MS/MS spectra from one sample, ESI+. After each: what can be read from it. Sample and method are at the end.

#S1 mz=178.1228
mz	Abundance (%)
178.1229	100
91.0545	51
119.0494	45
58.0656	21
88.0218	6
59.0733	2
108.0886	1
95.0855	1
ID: The ion is C11H16NO+. Retention time: 18.6 min.
Assigned peaks: 58.0656 C3H8N+; 91.0545 C7H7+ (C4H9NO lost); 119.0494 C8H7O+ (C3H9N lost); 178.1229 C11H16NO+ precursor
Possible structures for C11H16NO [M]+ (probability): 0.32 trimethyl(phenacyl)azanium, C[N+](C)(C)CC(=O)c1ccccc1; 0.68 something else

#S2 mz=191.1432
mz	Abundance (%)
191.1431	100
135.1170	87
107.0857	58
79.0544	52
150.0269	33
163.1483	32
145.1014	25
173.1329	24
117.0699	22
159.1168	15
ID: The ion is C13H19O+. Retention time: 18.7 min.
Assigned peaks: 79.0544 C6H7+; 107.0857 C8H11+ (C5H8O lost); 117.0699 C9H9+ (C4H10O lost); 135.1170 C10H15+ (C3H4O lost); 145.1014 C11H13+ (C2H6O lost); 159.1168 C12H15+ (CH4O lost); 163.1483 C12H19+ (CO lost); 173.1329 C13H17+ (H2O lost); 191.1431 C13H19O+ precursor

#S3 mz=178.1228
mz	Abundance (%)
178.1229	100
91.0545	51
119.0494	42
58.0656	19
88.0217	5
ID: The ion is C11H16NO+. Retention time: 18.8 min.
Assigned peaks: 58.0656 C3H8N+; 91.0545 C7H7+ (C4H9NO lost); 119.0494 C8H7O+ (C3H9N lost); 178.1229 C11H16NO+ precursor
Possible structures for C11H16NO [M]+ (probability): 0.27 (3-formylphenyl)methyl-trimethylazanium, C[N+](C)(C)Cc1cccc(C=O)c1; 0.27 (2-formylphenyl)methyl-trimethylazanium, C[N+](C)(C)Cc1ccccc1C=O; 0.16 trimethyl(phenacyl)azanium, C[N+](C)(C)CC(=O)c1ccccc1; 0.04 (4-formylphenyl)methyl-trimethylazanium, C[N+](C)(C)Cc1ccc(C=O)cc1; 0.26 something else

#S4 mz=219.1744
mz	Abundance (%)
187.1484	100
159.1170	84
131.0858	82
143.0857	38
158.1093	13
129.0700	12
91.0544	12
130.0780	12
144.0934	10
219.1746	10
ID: The ion is C15H23O+. Retention time: 18.8 min.
Assigned peaks: 91.0544 C7H7+; 130.0780 C10H10+•; 131.0858 C10H11+ (C5H12O lost); 144.0934 C11H12+•; 158.1093 C12H14+•; 159.1170 C12H15+ (C3H8O lost); 187.1484 C14H19+ (CH4O lost); 219.1746 C15H23O+ precursor

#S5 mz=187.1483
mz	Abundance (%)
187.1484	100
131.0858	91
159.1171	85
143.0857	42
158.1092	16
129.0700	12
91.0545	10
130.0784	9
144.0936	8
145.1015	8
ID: The ion is C14H19+. May be an in-source fragment of S4. Retention time: 18.8 min.
Assigned peaks: 91.0545 C7H7+ (C7H12 lost); 129.0700 C10H9+ (C4H10 lost); 131.0858 C10H11+ (C4H8 lost); 143.0857 C11H11+ (C3H8 lost); 145.1015 C11H13+ (C3H6 lost); 158.1092 C12H14+•; 159.1171 C12H15+ (C2H4 lost); 187.1484 C14H19+ precursor

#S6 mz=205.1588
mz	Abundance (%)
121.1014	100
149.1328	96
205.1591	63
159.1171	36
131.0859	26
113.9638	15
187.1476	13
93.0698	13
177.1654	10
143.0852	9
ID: The ion is C14H21O+. Retention time: 18.8 min.
Assigned peaks: 93.0698 C7H9+; 121.1014 C9H13+ (C5H8O lost); 131.0859 C10H11+ (C4H10O lost); 143.0852 C11H11+ (C3H10O lost); 149.1328 C11H17+ (C3H4O lost); 159.1171 C12H15+ (C2H6O lost); 187.1476 C14H19+ (H2O lost); 205.1591 C14H21O+ precursor

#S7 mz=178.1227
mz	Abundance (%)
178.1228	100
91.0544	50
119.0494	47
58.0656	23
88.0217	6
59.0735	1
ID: The ion is C11H16NO+. Likely class: Benzene and substituted derivatives. Retention time: 18.9 min.
Assigned peaks: 58.0656 C3H8N+; 91.0544 C7H7+ (C4H9NO lost); 119.0494 C8H7O+ (C3H9N lost); 178.1228 C11H16NO+ precursor
Possible structures for C11H16NO [M]+ (probability): 0.27 (3-formylphenyl)methyl-trimethylazanium, C[N+](C)(C)Cc1cccc(C=O)c1; 0.27 (2-formylphenyl)methyl-trimethylazanium, C[N+](C)(C)Cc1ccccc1C=O; 0.16 trimethyl(phenacyl)azanium, C[N+](C)(C)CC(=O)c1ccccc1; 0.04 (4-formylphenyl)methyl-trimethylazanium, C[N+](C)(C)Cc1ccc(C=O)cc1; 0.26 something else

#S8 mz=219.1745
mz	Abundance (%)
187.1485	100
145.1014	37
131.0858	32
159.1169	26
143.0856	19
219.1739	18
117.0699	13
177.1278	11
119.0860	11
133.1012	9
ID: The ion is C15H23O+. Retention time: 19.0 min.
Assigned peaks: 117.0699 C9H9+; 119.0860 C9H11+; 131.0858 C10H11+ (C5H12O lost); 133.1012 C10H13+ (C5H10O lost); 145.1014 C11H13+ (C4H10O lost); 159.1169 C12H15+ (C3H8O lost); 177.1278 C12H17O+ (C3H6 lost); 187.1485 C14H19+ (CH4O lost); 219.1739 C15H23O+ precursor

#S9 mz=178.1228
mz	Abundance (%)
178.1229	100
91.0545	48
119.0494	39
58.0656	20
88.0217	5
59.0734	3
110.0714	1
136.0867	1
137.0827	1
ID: The ion is C11H16NO+. Retention time: 19.1 min.
Assigned peaks: 58.0656 C3H8N+; 91.0545 C7H7+ (C4H9NO lost); 119.0494 C8H7O+ (C3H9N lost); 178.1229 C11H16NO+ precursor
Possible structures for C11H16NO [M]+ (probability): 0.45 trimethyl(phenacyl)azanium, C[N+](C)(C)CC(=O)c1ccccc1; 0.07 (4-formylphenyl)methyl-trimethylazanium, C[N+](C)(C)Cc1ccc(C=O)cc1; 0.04 trimethyl-(2-oxo-1-phenylethyl)azanium, C[N+](C)(C)C(C=O)c1ccccc1; 0.44 something else

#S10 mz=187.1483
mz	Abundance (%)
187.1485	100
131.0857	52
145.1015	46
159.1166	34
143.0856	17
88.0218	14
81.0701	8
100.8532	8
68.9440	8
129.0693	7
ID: The ion is C14H19+. Retention time: 19.1 min.
Assigned peaks: 81.0701 C6H9+; 129.0693 C10H9+ (C4H10 lost); 131.0857 C10H11+ (C4H8 lost); 143.0856 C11H11+ (C3H8 lost); 145.1015 C11H13+ (C3H6 lost); 159.1166 C12H15+ (C2H4 lost); 187.1485 C14H19+ precursor

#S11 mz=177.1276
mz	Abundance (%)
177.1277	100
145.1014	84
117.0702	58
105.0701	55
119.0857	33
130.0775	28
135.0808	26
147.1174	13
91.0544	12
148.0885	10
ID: The ion is C12H17O+. Retention time: 19.1 min.
Assigned peaks: 91.0544 C7H7+ (C5H10O lost); 105.0701 C8H9+ (C4H8O lost); 117.0702 C9H9+ (C3H8O lost); 119.0857 C9H11+ (C3H6O lost); 130.0775 C10H10+•; 135.0808 C9H11O+ (C3H6 lost); 145.1014 C11H13+ (CH4O lost); 147.1174 C11H15+ (CH2O lost); 148.0885 C10H12O+•; 177.1277 C12H17O+ precursor

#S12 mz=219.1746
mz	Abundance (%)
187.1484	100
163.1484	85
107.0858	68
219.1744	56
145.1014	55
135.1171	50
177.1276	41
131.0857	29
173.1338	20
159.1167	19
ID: The ion is C15H23O+. Retention time: 19.1 min.
Assigned peaks: 107.0858 C8H11+; 131.0857 C10H11+ (C5H12O lost); 135.1171 C10H15+ (C5H8O lost); 145.1014 C11H13+ (C4H10O lost); 159.1167 C12H15+ (C3H8O lost); 163.1484 C12H19+ (C3H4O lost); 173.1338 C13H17+ (C2H6O lost); 177.1276 C12H17O+ (C3H6 lost); 187.1484 C14H19+ (CH4O lost); 219.1744 C15H23O+ precursor

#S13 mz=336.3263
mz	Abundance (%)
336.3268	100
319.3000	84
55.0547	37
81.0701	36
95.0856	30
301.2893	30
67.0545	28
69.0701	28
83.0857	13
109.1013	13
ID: The ion is C22H42NO+. Retention time: 19.1 min.
Assigned peaks: 55.0547 C4H7+; 67.0545 C5H7+; 69.0701 C5H9+; 81.0701 C6H9+; 83.0857 C6H11+; 95.0856 C7H11+; 109.1013 C8H13+; 301.2893 C22H37+ (H2O + NH3 lost); 319.3000 C22H39O+ (NH3 lost); 336.3268 C22H42NO+ precursor

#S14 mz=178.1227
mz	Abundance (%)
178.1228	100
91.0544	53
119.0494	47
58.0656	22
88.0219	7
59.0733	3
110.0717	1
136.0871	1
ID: The ion is C11H16NO+. Retention time: 19.2 min.
Assigned peaks: 58.0656 C3H8N+; 91.0544 C7H7+ (C4H9NO lost); 119.0494 C8H7O+ (C3H9N lost); 178.1228 C11H16NO+ precursor
Possible structures for C11H16NO [M]+ (probability): 0.45 trimethyl(phenacyl)azanium, C[N+](C)(C)CC(=O)c1ccccc1; 0.07 (4-formylphenyl)methyl-trimethylazanium, C[N+](C)(C)Cc1ccc(C=O)cc1; 0.04 trimethyl-(2-oxo-1-phenylethyl)azanium, C[N+](C)(C)C(C=O)c1ccccc1; 0.44 something else

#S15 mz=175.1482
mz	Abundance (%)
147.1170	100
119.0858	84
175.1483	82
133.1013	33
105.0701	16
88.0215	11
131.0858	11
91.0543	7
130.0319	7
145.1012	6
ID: The ion is C13H19+. Retention time: 19.2 min.
Assigned peaks: 91.0543 C7H7+ (C6H12 lost); 105.0701 C8H9+ (C5H10 lost); 119.0858 C9H11+ (C4H8 lost); 131.0858 C10H11+ (C3H8 lost); 133.1013 C10H13+ (C3H6 lost); 145.1012 C11H13+ (C2H6 lost); 147.1170 C11H15+ (C2H4 lost); 175.1483 C13H19+ precursor

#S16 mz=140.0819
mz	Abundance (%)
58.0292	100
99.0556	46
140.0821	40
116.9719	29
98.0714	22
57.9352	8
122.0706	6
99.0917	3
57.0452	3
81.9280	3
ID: The ion is C6H10N3O+. Retention time: 19.2 min.
Assigned peaks: 58.0292 C2H4NO+ (C4H6N2 lost); 98.0714 C4H8N3+ (C2H2O lost); 99.0556 C4H7N2O+ (C2H3N lost); 122.0706 C6H8N3+ (H2O lost); 140.0821 C6H10N3O+ precursor

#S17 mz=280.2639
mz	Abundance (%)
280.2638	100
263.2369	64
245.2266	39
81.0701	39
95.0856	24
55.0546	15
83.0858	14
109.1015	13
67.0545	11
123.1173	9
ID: The ion is C18H34NO+. Likely class: Fatty Acyls. Retention time: 19.3 min.
Assigned peaks: 55.0546 C4H7+; 67.0545 C5H7+; 81.0701 C6H9+; 83.0858 C6H11+; 95.0856 C7H11+; 109.1015 C8H13+; 123.1173 C9H15+; 245.2266 C18H29+ (H2O + NH3 lost); 263.2369 C18H31O+ (NH3 lost); 280.2638 C18H34NO+ precursor

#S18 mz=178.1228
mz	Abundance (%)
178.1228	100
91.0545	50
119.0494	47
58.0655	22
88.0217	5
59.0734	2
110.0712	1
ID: The ion is C11H16NO+. Retention time: 19.3 min.
Assigned peaks: 58.0655 C3H8N+; 91.0545 C7H7+ (C4H9NO lost); 119.0494 C8H7O+ (C3H9N lost); 178.1228 C11H16NO+ precursor
Possible structures for C11H16NO [M]+ (probability): 0.45 trimethyl(phenacyl)azanium, C[N+](C)(C)CC(=O)c1ccccc1; 0.07 (4-formylphenyl)methyl-trimethylazanium, C[N+](C)(C)Cc1ccc(C=O)cc1; 0.04 trimethyl-(2-oxo-1-phenylethyl)azanium, C[N+](C)(C)C(C=O)c1ccccc1; 0.44 something else

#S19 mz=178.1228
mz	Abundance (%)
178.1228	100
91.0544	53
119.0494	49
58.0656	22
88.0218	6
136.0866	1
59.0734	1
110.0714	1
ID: The ion is C11H16NO+. Retention time: 19.5 min.
Assigned peaks: 58.0656 C3H8N+; 91.0544 C7H7+ (C4H9NO lost); 119.0494 C8H7O+ (C3H9N lost); 178.1228 C11H16NO+ precursor
Possible structures for C11H16NO [M]+ (probability): 0.45 trimethyl(phenacyl)azanium, C[N+](C)(C)CC(=O)c1ccccc1; 0.07 (4-formylphenyl)methyl-trimethylazanium, C[N+](C)(C)Cc1ccc(C=O)cc1; 0.04 trimethyl-(2-oxo-1-phenylethyl)azanium, C[N+](C)(C)C(C=O)c1ccccc1; 0.44 something else

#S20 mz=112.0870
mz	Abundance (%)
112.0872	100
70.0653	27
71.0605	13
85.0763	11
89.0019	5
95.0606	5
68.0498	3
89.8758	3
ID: The ion is C5H10N3+. Likely class: Azoles. Retention time: 19.5 min.
Assigned peaks: 68.0498 C4H6N+ (CH4N2 lost); 70.0653 C4H8N+ (CH2N2 lost); 71.0605 C3H7N2+ (C2H3N lost); 85.0763 C4H9N2+ (HCN lost); 95.0606 C5H7N2+ (NH3 lost); 112.0872 C5H10N3+ precursor

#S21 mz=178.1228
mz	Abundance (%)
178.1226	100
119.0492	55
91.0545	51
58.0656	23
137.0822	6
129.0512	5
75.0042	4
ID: The ion is C11H16NO+. Retention time: 19.6 min.
Assigned peaks: 58.0656 C3H8N+; 91.0545 C7H7+ (C4H9NO lost); 119.0492 C8H7O+ (C3H9N lost); 178.1226 C11H16NO+ precursor
Possible structures for C11H16NO [M]+ (probability): 0.17 (3-formylphenyl)methyl-trimethylazanium, C[N+](C)(C)Cc1cccc(C=O)c1; 0.17 (2-formylphenyl)methyl-trimethylazanium, C[N+](C)(C)Cc1ccccc1C=O; 0.16 trimethyl(phenacyl)azanium, C[N+](C)(C)CC(=O)c1ccccc1; 0.04 (4-formylphenyl)methyl-trimethylazanium, C[N+](C)(C)Cc1ccc(C=O)cc1; 0.46 something else

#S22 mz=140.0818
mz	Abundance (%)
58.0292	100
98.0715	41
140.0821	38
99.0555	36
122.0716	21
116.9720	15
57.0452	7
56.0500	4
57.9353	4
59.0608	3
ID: The ion is C6H10N3O+. Retention time: 19.6 min.
Assigned peaks: 56.0500 C3H6N+ (C3H4N2O lost); 57.0452 C2H5N2+ (C4H5NO lost); 58.0292 C2H4NO+ (C4H6N2 lost); 98.0715 C4H8N3+ (C2H2O lost); 99.0555 C4H7N2O+ (C2H3N lost); 122.0716 C6H8N3+ (H2O lost); 140.0821 C6H10N3O+ precursor

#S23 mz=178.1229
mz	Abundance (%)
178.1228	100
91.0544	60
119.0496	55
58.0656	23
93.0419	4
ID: The ion is C11H16NO+. Retention time: 19.8 min.
Assigned peaks: 58.0656 C3H8N+; 91.0544 C7H7+ (C4H9NO lost); 119.0496 C8H7O+ (C3H9N lost); 178.1228 C11H16NO+ precursor
Possible structures for C11H16NO [M]+ (probability): 0.18 (3-formylphenyl)methyl-trimethylazanium, C[N+](C)(C)Cc1cccc(C=O)c1; 0.18 (2-formylphenyl)methyl-trimethylazanium, C[N+](C)(C)Cc1ccccc1C=O; 0.16 trimethyl(phenacyl)azanium, C[N+](C)(C)CC(=O)c1ccccc1; 0.04 (4-formylphenyl)methyl-trimethylazanium, C[N+](C)(C)Cc1ccc(C=O)cc1; 0.44 something else

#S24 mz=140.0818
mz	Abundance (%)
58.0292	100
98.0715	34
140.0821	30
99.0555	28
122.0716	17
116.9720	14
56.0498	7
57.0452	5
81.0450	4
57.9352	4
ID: Ion C6H10N3O+, likely [M+H]+ of C6H9N3O; structure open. Retention time: 19.8 min.
Assigned peaks: 56.0498 C3H6N+ (C3H4N2O lost); 57.0452 C2H5N2+ (C4H5NO lost); 58.0292 C2H4NO+ (C4H6N2 lost); 81.0450 C4H5N2+ (C2H5NO lost); 98.0715 C4H8N3+ (C2H2O lost); 99.0555 C4H7N2O+ (C2H3N lost); 122.0716 C6H8N3+ (H2O lost); 140.0821 C6H10N3O+ precursor

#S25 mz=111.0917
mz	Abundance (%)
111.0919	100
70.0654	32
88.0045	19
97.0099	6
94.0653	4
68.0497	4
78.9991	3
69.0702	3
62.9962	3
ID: The ion is C6H11N2+. Retention time: 19.8 min.
Assigned peaks: 68.0497 C4H6N+ (C2H5N lost); 69.0702 C5H9+ (CH2N2 lost); 70.0654 C4H8N+ (C2H3N lost); 94.0653 C6H8N+ (NH3 lost); 111.0919 C6H11N2+ precursor

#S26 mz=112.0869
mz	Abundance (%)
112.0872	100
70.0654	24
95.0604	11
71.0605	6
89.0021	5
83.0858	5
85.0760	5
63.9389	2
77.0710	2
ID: The ion is C5H10N3+. Likely class: Azoles. Retention time: 19.8 min.
Assigned peaks: 70.0654 C4H8N+ (CH2N2 lost); 71.0605 C3H7N2+ (C2H3N lost); 85.0760 C4H9N2+ (HCN lost); 95.0604 C5H7N2+ (NH3 lost); 112.0872 C5H10N3+ precursor

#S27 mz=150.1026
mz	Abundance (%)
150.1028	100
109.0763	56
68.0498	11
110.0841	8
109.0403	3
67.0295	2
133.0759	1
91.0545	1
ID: The ion is C8H12N3+. Retention time: 19.8 min.
Assigned peaks: 68.0498 C4H6N+ (C4H6N2 lost); 109.0763 C6H9N2+ (C2H3N lost); 150.1028 C8H12N3+ precursor

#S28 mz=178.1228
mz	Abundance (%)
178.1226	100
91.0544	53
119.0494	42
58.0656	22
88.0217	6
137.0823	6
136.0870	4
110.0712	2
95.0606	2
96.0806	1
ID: The ion is C11H16NO+. Retention time: 19.9 min.
Assigned peaks: 58.0656 C3H8N+; 91.0544 C7H7+ (C4H9NO lost); 119.0494 C8H7O+ (C3H9N lost); 178.1226 C11H16NO+ precursor
Possible structures for C11H16NO [M]+ (probability): 0.45 trimethyl(phenacyl)azanium, C[N+](C)(C)CC(=O)c1ccccc1; 0.07 (4-formylphenyl)methyl-trimethylazanium, C[N+](C)(C)Cc1ccc(C=O)cc1; 0.04 trimethyl-(2-oxo-1-phenylethyl)azanium, C[N+](C)(C)C(C=O)c1ccccc1; 0.44 something else

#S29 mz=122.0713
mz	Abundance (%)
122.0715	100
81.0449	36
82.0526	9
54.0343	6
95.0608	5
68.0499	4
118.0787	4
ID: The ion is C6H8N3+. Retention time: 20.0 min.
Assigned peaks: 54.0343 C3H4N+ (C3H4N2 lost); 68.0499 C4H6N+ (C2H2N2 lost); 81.0449 C4H5N2+ (C2H3N lost); 95.0608 C5H7N2+ (HCN lost); 122.0715 C6H8N3+ precursor

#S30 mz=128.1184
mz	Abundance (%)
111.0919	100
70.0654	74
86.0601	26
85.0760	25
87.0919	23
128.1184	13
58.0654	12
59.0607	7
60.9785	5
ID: Ion C6H14N3+, likely [M+H]+ of C6H13N3; structure open. Retention time: 20.0 min.
Assigned peaks: 58.0654 C3H8N+ (C3H6N2 lost); 59.0607 C2H7N2+ (C4H7N lost); 70.0654 C4H8N+ (C2H6N2 lost); 85.0760 C4H9N2+ (C2H5N lost); 87.0919 C4H11N2+ (C2H3N lost); 111.0919 C6H11N2+ (NH3 lost); 128.1184 C6H14N3+ precursor
Possible structures for C6H13N3 [M+H]+ (probability): 0.23 2-(2-methyl-4,5-dihydroimidazol-1-yl)ethanamine, CC1=NCCN1CCN; 0.06 (2-methyl-1,4,5,6-tetrahydropyrimidin-6-yl)methanamine, CC1=NCCC(CN)N1; 0.04 2,6-dimethyl-1,4,5,6-tetrahydropyrimidin-4-amine, CC1=NC(N)CC(C)N1; 0.67 something else

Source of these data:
Run type: medium control
Project: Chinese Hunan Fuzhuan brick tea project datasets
